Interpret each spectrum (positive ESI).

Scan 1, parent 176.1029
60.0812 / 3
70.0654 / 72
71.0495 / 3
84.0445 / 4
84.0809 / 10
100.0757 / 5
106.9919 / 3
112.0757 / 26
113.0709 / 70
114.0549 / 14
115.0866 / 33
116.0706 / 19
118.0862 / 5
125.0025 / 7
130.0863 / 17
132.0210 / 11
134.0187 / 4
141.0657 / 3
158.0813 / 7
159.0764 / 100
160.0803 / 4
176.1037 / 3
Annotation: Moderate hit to Citrulline, NC(=O)NCCCC(N)C(=O)O; C6H13N3O3 as [M+H]+. The formula is firmer than the structure. Belongs to Organic acids and derivatives > Carboxylic acids and derivatives. tR 15 s.
Peaks: 70.0654 C4H8N+ loss of C2H6N2O3; 113.0709 C5H9N2O+ loss of CH5NO2; 114.0549 C5H8NO2+ loss of CH6N2O; 115.0866 C5H11N2O+ loss of CH3NO2; 116.0706 C5H10NO2+ loss of CH4N2O; 141.0657 C6H9N2O2+ loss of H2O + NH3; 159.0764 C6H11N2O3+ loss of NH3; 176.1037 C6H14N3O3+ precursor

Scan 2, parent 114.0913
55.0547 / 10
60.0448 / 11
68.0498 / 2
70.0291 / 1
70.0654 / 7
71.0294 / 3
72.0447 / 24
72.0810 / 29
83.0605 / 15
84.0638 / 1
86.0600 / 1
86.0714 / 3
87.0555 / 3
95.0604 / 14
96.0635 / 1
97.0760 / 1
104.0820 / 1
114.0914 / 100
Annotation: Composition C6H12NO+; not identified further. tR 17 s.
Peaks: 55.0547 C4H7+ loss of C2H5NO; 60.0448 C2H6NO+ loss of C4H6; 68.0498 C4H6N+ loss of C2H6O; 70.0654 C4H8N+ loss of C2H4O; 72.0447 C3H6NO+ loss of C3H6; 72.0810 C4H10N+ loss of C2H2O; 114.0914 C6H12NO+ precursor

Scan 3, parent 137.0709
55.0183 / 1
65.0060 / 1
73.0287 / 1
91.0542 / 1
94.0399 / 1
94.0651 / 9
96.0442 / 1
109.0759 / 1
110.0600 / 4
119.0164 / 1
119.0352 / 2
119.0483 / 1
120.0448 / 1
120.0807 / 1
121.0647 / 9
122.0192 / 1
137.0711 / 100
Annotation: Composition C7H9N2O+; not identified further. tR 18 s.
Peaks: 55.0183 C3H3O+ loss of C4H6N2; 94.0651 C6H8N+ loss of HNCO; 96.0442 C5H6NO+ loss of C2H3N; 109.0759 C6H9N2+ loss of CO; 110.0600 C6H8NO+ loss of HCN; 120.0448 C7H6NO+ loss of NH3; 137.0711 C7H9N2O+ precursor

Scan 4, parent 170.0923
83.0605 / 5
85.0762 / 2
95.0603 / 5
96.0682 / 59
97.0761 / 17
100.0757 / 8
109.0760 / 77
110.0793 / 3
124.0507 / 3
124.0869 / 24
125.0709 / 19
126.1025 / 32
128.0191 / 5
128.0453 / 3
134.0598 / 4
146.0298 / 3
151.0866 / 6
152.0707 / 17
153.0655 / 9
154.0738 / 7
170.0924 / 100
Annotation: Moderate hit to 3-methylhistidine, Cn1cncc1CC(N)C(=O)O; C7H11N3O2 as [M+H]+. The formula is firmer than the structure. The isomer 1-Methyl-L-histidine (Cn1cnc(CC(N)C(=O)O)c1) fits about as well. tR 20 s.
Peaks: 83.0605 C4H7N2+ loss of C3H5NO2; 85.0762 C4H9N2+ loss of C3H3NO2; 95.0603 C5H7N2+ loss of C2H5NO2; 97.0761 C5H9N2+ loss of C2H3NO2; 109.0760 C6H9N2+ loss of CH3NO2; 124.0869 C6H10N3+ loss of CH2O2; 125.0709 C6H9N2O+ loss of CH3NO; 126.1025 C6H12N3+ loss of CO2; 153.0655 C7H9N2O2+ loss of NH3; 170.0924 C7H12N3O2+ precursor

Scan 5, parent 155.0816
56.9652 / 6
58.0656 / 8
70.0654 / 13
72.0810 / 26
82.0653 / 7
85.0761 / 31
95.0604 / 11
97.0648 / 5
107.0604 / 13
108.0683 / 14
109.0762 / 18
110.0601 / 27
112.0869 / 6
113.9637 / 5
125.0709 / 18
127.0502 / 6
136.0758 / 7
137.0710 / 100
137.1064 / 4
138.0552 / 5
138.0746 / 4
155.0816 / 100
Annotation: Likely formula C7H10N2O2 ([M+H]+, ion C7H11N2O2+). tR 24 s.
Peaks: 58.0656 C3H8N+ loss of C4H3NO2; 70.0654 C4H8N+ loss of C3H3NO2; 72.0810 C4H10N+ loss of C3HNO2; 82.0653 C5H8N+ loss of C2H3NO2; 85.0761 C4H9N2+ loss of C3H2O2; 95.0604 C5H7N2+ loss of C2H4O2; 97.0648 C6H9O+ loss of CH2N2O; 107.0604 C6H7N2+ loss of CH4O2; 108.0683 C6H8N2+•; 109.0762 C6H9N2+ loss of CH2O2; 110.0601 C6H8NO+ loss of CH3NO; 125.0709 C6H9N2O+ loss of CH2O; 127.0502 C5H7N2O2+ loss of C2H4; 137.0710 C7H9N2O+ loss of H2O; 138.0552 C7H8NO2+ loss of NH3; 155.0816 C7H11N2O2+ precursor

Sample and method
Organism: Homo sapiens
Acquired on: Q Exactive
Study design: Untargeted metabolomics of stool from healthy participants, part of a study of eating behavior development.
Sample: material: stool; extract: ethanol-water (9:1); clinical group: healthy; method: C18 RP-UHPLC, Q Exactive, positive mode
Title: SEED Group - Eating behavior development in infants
